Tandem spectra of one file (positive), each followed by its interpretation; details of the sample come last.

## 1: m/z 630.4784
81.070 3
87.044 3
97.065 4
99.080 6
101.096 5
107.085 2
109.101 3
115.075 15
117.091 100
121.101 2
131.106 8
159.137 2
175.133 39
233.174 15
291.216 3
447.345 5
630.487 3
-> Likely formula C31H64O11 ([M+NH4]+, ion C31H68NO11+). Class: Organooxygen compounds. (p = 0.94). It comes off at 9.9 min.
Possible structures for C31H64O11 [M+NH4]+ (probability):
  COC(C)COC(C)COC(C)COC(C)COC(C)COC(C)COC(C)COC(C)COC(C)COC(C)CO: 34%
  COCC(C)OCC(C)OCC(C)OCC(C)OCC(C)OCC(C)OCC(C)OCC(C)OCC(C)OCC(C)O (in silico): 7%
  none of these: 59%
Assigned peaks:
  99.080: C6H11O+
  101.096: C6H13O+
  115.075: C6H11O2+
  117.091: C6H13O2+
  131.106: C7H15O2+
  175.133: C9H19O3+
  233.174: C12H25O4+

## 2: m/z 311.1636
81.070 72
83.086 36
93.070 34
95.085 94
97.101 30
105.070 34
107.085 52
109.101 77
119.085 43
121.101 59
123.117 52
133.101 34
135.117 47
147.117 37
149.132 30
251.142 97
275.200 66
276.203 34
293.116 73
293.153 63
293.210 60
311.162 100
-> Ion formula C20H23O3+; adduct and structure open. (p = 0.97). It comes off at 10.0 min.
Assigned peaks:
  81.070: C6H9+
  83.086: C6H11+
  93.070: C7H9+
  95.085: C7H11+
  97.101: C7H13+
  105.070: C8H9+
  107.085: C8H11+
  109.101: C8H13+
  119.085: C9H11+
  123.117: C9H15+
  135.117: C10H15+
  149.132: C11H17+
  251.142: C18H19O+ (loss of C2H4O2)
  293.153: C20H21O2+ (loss of H2O)
  311.162: C20H23O3+ precursor

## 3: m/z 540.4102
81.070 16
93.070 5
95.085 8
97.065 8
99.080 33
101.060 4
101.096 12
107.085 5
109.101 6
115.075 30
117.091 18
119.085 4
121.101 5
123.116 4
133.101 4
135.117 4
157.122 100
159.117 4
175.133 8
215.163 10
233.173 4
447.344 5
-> Likely formula C27H54O9 ([M+NH4]+, ion C27H58NO9+). Class: Organooxygen compounds. (p = 0.94). It comes off at 10.0 min.
Possible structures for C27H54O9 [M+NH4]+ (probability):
  C=CCOCC(C)OCC(C)OCC(C)OCC(C)OCC(C)OCC(C)OCC(C)OCC(C)O (in silico): 20%
  none of these: 80%
Assigned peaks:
  81.070: C6H9+
  93.070: C7H9+
  95.085: C7H11+
  97.065: C6H9O+
  99.080: C6H11O+
  101.096: C6H13O+
  107.085: C8H11+
  109.101: C8H13+
  115.075: C6H11O2+
  117.091: C6H13O2+
  135.117: C10H15+
  157.122: C9H17O2+
  175.133: C9H19O3+
  215.163: C12H23O3+
  233.173: C12H25O4+

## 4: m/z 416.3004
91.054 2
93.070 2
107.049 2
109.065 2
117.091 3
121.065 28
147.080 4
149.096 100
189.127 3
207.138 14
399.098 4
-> Tentative composition C22H42NO6+. (p = 0.67). It comes off at 10.0 min.
Assigned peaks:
  121.065: C8H9O+
  147.080: C10H11O+
  149.096: C10H13O+
  207.138: C13H19O2+

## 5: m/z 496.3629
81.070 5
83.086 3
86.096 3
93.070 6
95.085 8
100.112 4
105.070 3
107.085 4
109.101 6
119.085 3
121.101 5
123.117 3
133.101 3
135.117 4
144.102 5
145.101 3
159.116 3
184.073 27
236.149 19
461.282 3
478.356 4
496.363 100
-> lyso-DGTS or lyso-DGTA betaine lipid; LDGTS 18:3; C28H49NO6; [M+H]+. It comes off at 10.0 min.
Assigned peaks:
  81.070: C6H9+
  83.086: C6H11+
  93.070: C7H9+
  95.085: C7H11+
  100.112: C6H14N+
  105.070: C8H9+
  107.085: C8H11+
  109.101: C8H13+
  119.085: C9H11+
  123.117: C9H15+
  135.117: C10H15+
  144.102: C7H14NO2+
  236.149: C10H22NO5+
  496.363: C28H50NO6+ precursor

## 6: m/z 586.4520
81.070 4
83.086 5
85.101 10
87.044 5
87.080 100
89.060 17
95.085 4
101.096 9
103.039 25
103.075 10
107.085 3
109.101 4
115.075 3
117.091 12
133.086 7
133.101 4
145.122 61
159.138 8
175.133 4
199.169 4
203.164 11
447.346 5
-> Likely formula C29H60O10 ([M+NH4]+, ion C29H64NO10+). Class: Organooxygen compounds. (p = 0.94). It comes off at 10.1 min.
Assigned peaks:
  81.070: C6H9+
  83.086: C6H11+
  85.101: C6H13+
  87.044: C4H7O2+
  87.080: C5H11O+
  89.060: C4H9O2+
  95.085: C7H11+
  101.096: C6H13O+
  103.039: C4H7O3+
  103.075: C5H11O2+
  109.101: C8H13+
  117.091: C6H13O2+
  145.122: C8H17O2+
  159.138: C9H19O2+
  175.133: C9H19O3+
  199.169: C12H23O2+
  203.164: C11H23O3+

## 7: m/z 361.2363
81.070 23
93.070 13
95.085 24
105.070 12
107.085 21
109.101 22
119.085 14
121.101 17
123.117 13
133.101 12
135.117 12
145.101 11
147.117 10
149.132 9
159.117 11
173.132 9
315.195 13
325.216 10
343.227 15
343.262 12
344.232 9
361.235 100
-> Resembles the [M+H-2H2O]+ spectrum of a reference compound (CC1CCC2(CO)C(C(=O)O)=CCCC2C1(C)CCC(CO)CCO, m/z 319.2268); the precursor differs by +C2H2O. That gives C22H33O4+. Treat the relationship as a lead only. It comes off at 10.1 min.
Assigned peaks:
  81.070: C6H9+
  93.070: C7H9+
  95.085: C7H11+
  105.070: C8H9+
  107.085: C8H11+
  109.101: C8H13+
  119.085: C9H11+
  123.117: C9H15+
  135.117: C10H15+
  149.132: C11H17+
  173.132: C13H17+
  325.216: C22H29O2+ (loss of 2 H2O)
  343.227: C22H31O3+ (loss of H2O)
  361.235: C22H33O4+ precursor

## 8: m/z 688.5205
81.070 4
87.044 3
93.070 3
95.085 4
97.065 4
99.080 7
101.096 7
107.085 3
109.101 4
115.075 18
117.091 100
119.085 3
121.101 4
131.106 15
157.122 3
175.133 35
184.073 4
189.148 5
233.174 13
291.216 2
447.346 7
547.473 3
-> Likely formula C34H70O12 ([M+NH4]+, ion C34H74NO12+). (p = 0.95). It comes off at 10.2 min.
Possible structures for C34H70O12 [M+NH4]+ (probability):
  COCC(C)OCC(C)OCC(C)OCC(C)OCC(C)OCC(C)OCC(C)OCC(C)OCC(C)OCC(C)OCC(C)O (in silico): 9%
  COC(C)COC(C)COC(C)COC(C)COC(C)COC(C)COC(C)COC(C)COC(C)COC(C)COC(C)CO (in silico): 4%
  none of these: 87%
Assigned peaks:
  81.070: C6H9+
  95.085: C7H11+
  97.065: C6H9O+
  99.080: C6H11O+
  101.096: C6H13O+
  115.075: C6H11O2+
  117.091: C6H13O2+
  131.106: C7H15O2+
  175.133: C9H19O3+
  189.148: C10H21O3+
  233.174: C12H25O4+

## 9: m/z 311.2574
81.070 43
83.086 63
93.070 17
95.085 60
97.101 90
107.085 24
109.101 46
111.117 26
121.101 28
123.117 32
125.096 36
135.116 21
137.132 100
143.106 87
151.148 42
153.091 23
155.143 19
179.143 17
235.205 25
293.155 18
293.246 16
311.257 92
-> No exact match. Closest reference: FA 18:2;O ([M+H]+ 297.2424), shifted by +14.0157 (+CH2). That gives C19H34O3 ([M+H]+). The link is tentative. It comes off at 10.2 min.
Assigned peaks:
  81.070: C6H9+
  83.086: C6H11+
  93.070: C7H9+
  95.085: C7H11+
  97.101: C7H13+
  107.085: C8H11+
  109.101: C8H13+
  111.117: C8H15+
  123.117: C9H15+
  125.096: C8H13O+
  135.116: C10H15+
  137.132: C10H17+
  151.148: C11H19+
  293.246: C19H33O2+ (loss of H2O)
  311.257: C19H35O3+ precursor

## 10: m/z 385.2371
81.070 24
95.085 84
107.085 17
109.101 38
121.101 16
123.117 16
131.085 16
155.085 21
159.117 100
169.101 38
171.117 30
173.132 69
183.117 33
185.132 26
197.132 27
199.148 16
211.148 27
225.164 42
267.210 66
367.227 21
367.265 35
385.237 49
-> Ion formula C24H33O4+; adduct and structure open. (p = 1.00). It comes off at 10.2 min.
Assigned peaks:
  81.070: C6H9+
  95.085: C7H11+
  107.085: C8H11+
  109.101: C8H13+
  123.117: C9H15+
  131.085: C10H11+
  155.085: C12H11+
  169.101: C13H13+
  171.117: C13H15+
  173.132: C13H17+
  183.117: C14H15+
  185.132: C14H17+
  197.132: C15H17+
  199.148: C15H19+
  211.148: C16H19+
  225.164: C17H21+
  267.210: C20H27+
  367.227: C24H31O3+ (loss of H2O)
  385.237: C24H33O4+ precursor

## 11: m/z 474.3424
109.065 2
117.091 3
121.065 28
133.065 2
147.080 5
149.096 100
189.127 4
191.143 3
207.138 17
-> Level 4: C25H48NO7+. It comes off at 10.3 min.
Assigned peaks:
  121.065: C8H9O+
  147.080: C10H11O+
  149.096: C10H13O+
  207.138: C13H19O2+

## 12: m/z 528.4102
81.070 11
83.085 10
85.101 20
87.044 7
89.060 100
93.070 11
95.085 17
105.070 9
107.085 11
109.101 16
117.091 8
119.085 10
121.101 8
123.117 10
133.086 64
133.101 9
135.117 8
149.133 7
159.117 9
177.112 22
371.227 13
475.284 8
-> Likely formula C26H54O9 ([M+NH4]+, ion C26H58NO9+). Class: Organooxygen compounds. (p = 0.94). It comes off at 10.3 min.
Possible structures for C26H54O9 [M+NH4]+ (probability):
  CCCCCCCCCCOCCOCCOCCOCCOCCOCCOCCOCCO: 46%
  CC(C)CCCCCCCOCCOCCOCCOCCOCCOCCOCCOCCO: 5%
  none of these: 49%
Assigned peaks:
  81.070: C6H9+
  83.085: C6H11+
  85.101: C6H13+
  87.044: C4H7O2+
  89.060: C4H9O2+
  93.070: C7H9+
  95.085: C7H11+
  105.070: C8H9+
  107.085: C8H11+
  109.101: C8H13+
  117.091: C6H13O2+
  119.085: C9H11+
  123.117: C9H15+
  135.117: C10H15+
  149.133: C11H17+
  177.112: C8H17O4+
  371.227: C16H35O9+

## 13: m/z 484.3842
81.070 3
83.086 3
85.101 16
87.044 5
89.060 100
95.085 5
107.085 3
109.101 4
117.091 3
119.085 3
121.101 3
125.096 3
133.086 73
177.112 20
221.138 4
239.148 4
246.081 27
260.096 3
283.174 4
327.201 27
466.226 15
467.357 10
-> Likely formula C24H50O8 ([M+NH4]+, ion C24H54NO8+). Class: Organooxygen compounds. (p = 0.97). It comes off at 10.3 min.
Possible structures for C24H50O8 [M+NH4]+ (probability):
  CCCCCCCCCCOCCOCCOCCOCCOCCOCCOCCO: 50%
  none of these: 50%
Assigned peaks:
  85.101: C6H13+
  87.044: C4H7O2+
  89.060: C4H9O2+
  95.085: C7H11+
  109.101: C8H13+
  177.112: C8H17O4+
  239.148: C10H23O6+
  327.201: C14H31O8+
  467.357: C24H51O8+ (loss of NH3)

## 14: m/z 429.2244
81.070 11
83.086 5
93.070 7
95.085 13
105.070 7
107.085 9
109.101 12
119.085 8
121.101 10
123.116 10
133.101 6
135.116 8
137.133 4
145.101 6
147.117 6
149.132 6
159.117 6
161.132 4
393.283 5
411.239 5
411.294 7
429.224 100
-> Likely formula C23H34O6 ([M+Na]+, ion C23H34NaO6+). Class: Prenol lipids. Another ion of the same compound would help confirm this. (p = 0.92). It comes off at 10.4 min.
Assigned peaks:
  81.070: C6H9+
  83.086: C6H11+
  93.070: C7H9+
  95.085: C7H11+
  105.070: C8H9+
  107.085: C8H11+
  109.101: C8H13+
  119.085: C9H11+
  123.116: C9H15+
  135.116: C10H15+
  137.133: C10H17+
  149.132: C11H17+
  161.132: C12H17+
  429.224: C23H34NaO6+ precursor

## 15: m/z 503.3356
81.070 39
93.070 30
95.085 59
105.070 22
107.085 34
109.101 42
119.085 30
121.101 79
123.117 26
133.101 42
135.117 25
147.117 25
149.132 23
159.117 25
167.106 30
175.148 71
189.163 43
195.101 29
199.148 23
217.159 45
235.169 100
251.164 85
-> Ion formula C30H47O6+; adduct and structure open. (p = 1.00). It comes off at 10.5 min.
Assigned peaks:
  81.070: C6H9+
  93.070: C7H9+
  95.085: C7H11+
  105.070: C8H9+
  107.085: C8H11+
  109.101: C8H13+
  119.085: C9H11+
  123.117: C9H15+
  135.117: C10H15+
  149.132: C11H17+
  167.106: C10H15O2+
  175.148: C13H19+
  189.163: C14H21+
  195.101: C11H15O3+
  199.148: C15H19+
  217.159: C15H21O+
  235.169: C15H23O2+
  251.164: C15H23O3+

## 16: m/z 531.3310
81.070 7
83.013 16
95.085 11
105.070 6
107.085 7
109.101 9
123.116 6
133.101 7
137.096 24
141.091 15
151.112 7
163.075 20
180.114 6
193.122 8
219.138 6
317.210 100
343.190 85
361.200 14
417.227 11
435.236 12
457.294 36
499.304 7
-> Ion formula C31H47O7+; adduct and structure open. (p = 0.94). It comes off at 10.6 min.
Assigned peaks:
  81.070: C6H9+
  83.013: C4H3O2+
  95.085: C7H11+
  105.070: C8H9+
  107.085: C8H11+
  109.101: C8H13+
  123.116: C9H15+
  137.096: C9H13O+
  141.091: C8H13O2+
  151.112: C10H15O+
  163.075: C10H11O2+
  193.122: C12H17O2+
  219.138: C14H19O2+
  317.210: C20H29O3+
  343.190: C21H27O4+
  361.200: C21H29O5+
  417.227: C24H33O6+
  435.236: C24H35O7+ (loss of C7H12)
  457.294: C28H41O5+ (loss of C3H6O2)
  499.304: C30H43O6+ (loss of CH4O)

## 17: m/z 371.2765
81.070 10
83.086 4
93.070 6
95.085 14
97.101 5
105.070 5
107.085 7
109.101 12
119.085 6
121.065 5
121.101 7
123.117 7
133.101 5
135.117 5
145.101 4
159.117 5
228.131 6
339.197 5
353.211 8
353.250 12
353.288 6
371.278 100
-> Likely formula C19H40O5 ([M+Na]+, ion C19H40NaO5+). Class: Organooxygen compounds. Another ion of the same compound would help confirm this. (p = 0.91). It comes off at 10.6 min.
Assigned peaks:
  81.070: C6H9+
  83.086: C6H11+
  93.070: C7H9+
  95.085: C7H11+
  97.101: C7H13+
  105.070: C8H9+
  107.085: C8H11+
  109.101: C8H13+
  119.085: C9H11+
  121.065: C8H9O+
  123.117: C9H15+
  135.117: C10H15+
  371.278: C19H40NaO5+ precursor

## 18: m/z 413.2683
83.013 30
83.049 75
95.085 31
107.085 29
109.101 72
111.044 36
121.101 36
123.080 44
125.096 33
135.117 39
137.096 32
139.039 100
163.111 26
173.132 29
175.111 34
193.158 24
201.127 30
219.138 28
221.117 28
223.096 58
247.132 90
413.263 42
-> Ion formula C26H37O4+; adduct and structure open. Class: Prenol lipids. (p = 1.00). It comes off at 10.6 min.
Assigned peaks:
  83.013: C4H3O2+
  83.049: C5H7O+
  95.085: C7H11+
  107.085: C8H11+
  109.101: C8H13+
  111.044: C6H7O2+
  123.080: C8H11O+
  125.096: C8H13O+
  135.117: C10H15+
  137.096: C9H13O+
  139.039: C7H7O3+
  163.111: C11H15O+
  173.132: C13H17+
  175.111: C12H15O+
  193.158: C13H21O+
  201.127: C14H17O+
  219.138: C14H19O2+
  221.117: C13H17O3+
  223.096: C12H15O4+
  247.132: C15H19O3+
  413.263: C26H37O4+ precursor

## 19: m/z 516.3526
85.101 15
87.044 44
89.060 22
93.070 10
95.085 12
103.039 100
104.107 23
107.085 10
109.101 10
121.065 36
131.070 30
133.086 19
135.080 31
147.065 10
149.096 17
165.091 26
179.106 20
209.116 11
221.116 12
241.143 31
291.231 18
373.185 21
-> Ion formula C27H50NO8+; adduct and structure open. (p = 0.99). It comes off at 10.7 min.
Assigned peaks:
  85.101: C6H13+
  87.044: C4H7O2+
  93.070: C7H9+
  95.085: C7H11+
  103.039: C4H7O3+
  107.085: C8H11+
  109.101: C8H13+
  121.065: C8H9O+
  131.070: C6H11O3+
  135.080: C9H11O+
  147.065: C6H11O4+
  149.096: C10H13O+
  165.091: C10H13O2+
  179.106: C11H15O2+
  209.116: C12H17O3+
  221.116: C13H17O3+
  241.143: C13H21O4+
  291.231: C19H31O2+
  373.185: C18H29O8+

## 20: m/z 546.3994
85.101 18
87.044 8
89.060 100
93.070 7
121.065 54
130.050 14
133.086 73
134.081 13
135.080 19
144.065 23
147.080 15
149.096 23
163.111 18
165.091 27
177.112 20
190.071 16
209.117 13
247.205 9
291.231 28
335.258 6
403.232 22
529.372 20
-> Ion formula C29H56NO8+; adduct and structure open. Class: Benzene and substituted derivatives. (p = 1.00). It comes off at 10.7 min.
Assigned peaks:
  85.101: C6H13+
  87.044: C4H7O2+
  93.070: C7H9+
  121.065: C8H9O+
  135.080: C9H11O+
  147.080: C10H11O+
  149.096: C10H13O+
  163.111: C11H15O+
  165.091: C10H13O2+
  190.071: C7H12NO5+
  209.117: C12H17O3+
  247.205: C17H27O+
  291.231: C19H31O2+
  403.232: C20H35O8+
  529.372: C29H53O8+ (loss of NH3)

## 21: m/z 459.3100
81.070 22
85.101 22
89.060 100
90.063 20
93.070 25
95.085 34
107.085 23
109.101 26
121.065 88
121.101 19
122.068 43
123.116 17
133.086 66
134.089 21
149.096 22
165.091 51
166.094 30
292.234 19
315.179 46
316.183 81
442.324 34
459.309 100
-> Ion formula C28H43O5+; adduct and structure open. (p = 0.93). It comes off at 10.7 min.
Assigned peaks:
  81.070: C6H9+
  85.101: C6H13+
  93.070: C7H9+
  95.085: C7H11+
  107.085: C8H11+
  109.101: C8H13+
  121.065: C8H9O+
  123.116: C9H15+
  149.096: C10H13O+
  165.091: C10H13O2+
  459.309: C28H43O5+ precursor

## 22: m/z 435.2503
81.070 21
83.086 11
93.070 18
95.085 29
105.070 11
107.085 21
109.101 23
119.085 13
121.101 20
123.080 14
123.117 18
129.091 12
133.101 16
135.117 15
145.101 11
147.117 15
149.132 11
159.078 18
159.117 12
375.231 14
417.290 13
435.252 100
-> Ion formula C26H36NaO4+; adduct and structure open. Another ion of the same compound would help confirm this. (p = 0.98). It comes off at 10.7 min.
Assigned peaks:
  81.070: C6H9+
  83.086: C6H11+
  93.070: C7H9+
  95.085: C7H11+
  105.070: C8H9+
  107.085: C8H11+
  109.101: C8H13+
  119.085: C9H11+
  123.080: C8H11O+
  123.117: C9H15+
  129.091: C7H13O2+
  135.117: C10H15+
  149.132: C11H17+
  159.078: C9H12NaO+
  375.231: C26H31O2+ (loss of H5NaO2)
  435.252: C26H36NaO4+ precursor

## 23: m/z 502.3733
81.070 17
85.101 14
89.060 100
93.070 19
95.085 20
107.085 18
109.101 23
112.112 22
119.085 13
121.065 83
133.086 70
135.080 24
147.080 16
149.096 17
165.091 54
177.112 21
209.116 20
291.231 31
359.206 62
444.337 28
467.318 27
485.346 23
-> Ion formula C27H52NO7+; adduct and structure open. (p = 1.00). It comes off at 10.7 min.
Assigned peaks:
  81.070: C6H9+
  85.101: C6H13+
  93.070: C7H9+
  95.085: C7H11+
  107.085: C8H11+
  109.101: C8H13+
  119.085: C9H11+
  121.065: C8H9O+
  135.080: C9H11O+
  147.080: C10H11O+
  149.096: C10H13O+
  165.091: C10H13O2+
  209.116: C12H17O3+
  359.206: C18H31O7+
  485.346: C27H49O7+ (loss of NH3)

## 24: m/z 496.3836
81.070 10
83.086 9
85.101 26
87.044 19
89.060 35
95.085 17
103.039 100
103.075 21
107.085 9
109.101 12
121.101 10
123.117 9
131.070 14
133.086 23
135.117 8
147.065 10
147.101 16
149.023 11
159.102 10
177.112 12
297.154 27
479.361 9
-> Likely formula C25H50O8 ([M+NH4]+, ion C25H54NO8+). Class: Carboxylic acids and derivatives. (p = 0.96). It comes off at 10.8 min.
Possible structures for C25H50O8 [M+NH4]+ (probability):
  CCCCCCCCCCCCCOCCOCCOCCOCCOCCOCC(=O)O: 28%
  none of these: 72%
Assigned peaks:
  81.070: C6H9+
  83.086: C6H11+
  85.101: C6H13+
  87.044: C4H7O2+
  89.060: C4H9O2+
  95.085: C7H11+
  103.039: C4H7O3+
  103.075: C5H11O2+
  107.085: C8H11+
  109.101: C8H13+
  123.117: C9H15+
  131.070: C6H11O3+
  135.117: C10H15+
  147.065: C6H11O4+
  147.101: C7H15O3+
  149.023: C8H5O3+
  159.102: C8H15O3+
  177.112: C8H17O4+
  297.154: C12H25O8+

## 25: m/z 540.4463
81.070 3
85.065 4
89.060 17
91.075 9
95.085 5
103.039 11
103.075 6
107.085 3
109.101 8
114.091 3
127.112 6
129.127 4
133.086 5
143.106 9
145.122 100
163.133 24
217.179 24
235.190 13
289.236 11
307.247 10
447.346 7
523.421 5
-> Likely formula C28H58O8 ([M+NH4]+, ion C28H62NO8+). Class: Organooxygen compounds. (p = 0.93). It comes off at 10.8 min.
Possible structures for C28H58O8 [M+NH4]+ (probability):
  Poly THF n7, OCCCCOCCCCOCCCCOCCCCOCCCCOCCCCOCCCCO: 23%
  none of these: 77%
Assigned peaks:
  91.075: C4H11O2+
  95.085: C7H11+
  103.039: C4H7O3+
  103.075: C5H11O2+
  109.101: C8H13+
  127.112: C8H15O+
  143.106: C8H15O2+
  145.122: C8H17O2+
  163.133: C8H19O3+
  217.179: C12H25O3+
  235.190: C12H27O4+
  289.236: C16H33O4+
  307.247: C16H35O5+
  523.421: C28H59O8+ (loss of NH3)
